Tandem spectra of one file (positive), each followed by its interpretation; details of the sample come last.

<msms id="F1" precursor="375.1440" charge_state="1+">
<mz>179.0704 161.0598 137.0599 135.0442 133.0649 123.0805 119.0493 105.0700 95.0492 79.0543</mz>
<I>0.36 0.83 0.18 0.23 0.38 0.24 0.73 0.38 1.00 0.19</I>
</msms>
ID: Tentative composition C20H23O7+. Estimated probability 0.81. Observed at 143 s.
Annotated peaks: m/z 179.0704 C10H11O3+; m/z 161.0598 C10H9O2+; m/z 137.0599 C8H9O2+; m/z 135.0442 C8H7O2+; m/z 133.0649 C9H9O+; m/z 123.0805 C8H11O+; m/z 119.0493 C8H7O+; m/z 105.0700 C8H9+; m/z 95.0492 C6H7O+; m/z 79.0543 C6H7+

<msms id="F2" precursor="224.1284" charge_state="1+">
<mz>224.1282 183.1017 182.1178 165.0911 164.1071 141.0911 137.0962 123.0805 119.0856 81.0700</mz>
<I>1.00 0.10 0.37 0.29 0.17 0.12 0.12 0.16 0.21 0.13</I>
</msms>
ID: Ion formula C12H18NO3+; adduct and structure open. Estimated probability 0.99. Observed at 145 s.
Annotated peaks: m/z 224.1282 precursor; m/z 183.1017 C10H15O3+ (C2H3N lost); m/z 182.1178 C10H16NO2+ (C2H2O lost); m/z 165.0911 C10H13O2+ (C2H5NO lost); m/z 164.1071 C10H14NO+ (C2H4O2 lost); m/z 141.0911 C8H13O2+ (C4H5NO lost); m/z 137.0962 C9H13O+ (C3H5NO2 lost); m/z 123.0805 C8H11O+; m/z 119.0856 C9H11+; m/z 81.0700 C6H9+

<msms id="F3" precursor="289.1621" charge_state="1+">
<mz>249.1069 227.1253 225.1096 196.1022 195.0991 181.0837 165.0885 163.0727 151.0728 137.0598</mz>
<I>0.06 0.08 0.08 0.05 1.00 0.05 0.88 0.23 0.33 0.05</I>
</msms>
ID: C10H21N6O4+; most likely C10H20N6O4 as [M+H]+. No structure assigned. Estimated probability 0.92. Observed at 142 s.
Candidates for C10H20N6O4 [M+H]+, with the chance of each: COCN(CO)c1nc(N)nc(N(COC)COC)n1 (50%); COCNc1nc(NCOC)nc(N(CO)COC)n1 (13%); not listed (37%)
Annotated peaks: m/z 227.1253 C8H15N6O2+ (C2H6O2 lost); m/z 225.1096 C8H13N6O2+ (C2H8O2 lost); m/z 195.0991 C7H11N6O+ (C3H10O3 lost)

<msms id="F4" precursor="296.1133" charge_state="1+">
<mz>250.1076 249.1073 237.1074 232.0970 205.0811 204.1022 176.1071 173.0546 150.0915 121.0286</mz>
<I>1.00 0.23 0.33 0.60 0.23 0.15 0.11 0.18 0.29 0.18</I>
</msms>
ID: C14H18NO6+; most likely C14H17NO6 as [M+H]+. No structure assigned. Estimated probability 0.97. Observed at 148 s.
Annotated peaks: m/z 250.1076 C13H16NO4+ (CH2O2 lost); m/z 232.0970 C13H14NO3+ (CH2O2 + H2O lost); m/z 204.1022 C12H14NO2+ (C2H4O4 lost); m/z 176.1071 C11H14NO+; m/z 150.0915 C9H12NO+; m/z 121.0286 C7H5O2+

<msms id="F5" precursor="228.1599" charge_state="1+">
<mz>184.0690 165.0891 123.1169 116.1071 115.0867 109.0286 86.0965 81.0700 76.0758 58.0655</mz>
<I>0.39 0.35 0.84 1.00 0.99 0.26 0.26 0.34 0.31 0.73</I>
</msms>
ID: Ion formula C12H22NO3+; adduct and structure open. Estimated probability 0.92. Observed at 153 s.
Annotated peaks: m/z 123.1169 C9H15+; m/z 109.0286 C6H5O2+; m/z 81.0700 C6H9+

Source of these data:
Source: Alternaria
Instrument: Q Exactive
Study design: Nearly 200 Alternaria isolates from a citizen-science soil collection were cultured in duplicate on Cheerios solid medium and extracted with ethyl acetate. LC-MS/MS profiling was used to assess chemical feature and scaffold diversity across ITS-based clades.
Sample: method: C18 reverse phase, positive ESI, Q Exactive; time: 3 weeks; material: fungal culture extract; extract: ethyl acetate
Dataset: Chemical and Genetic Fungal Diversity
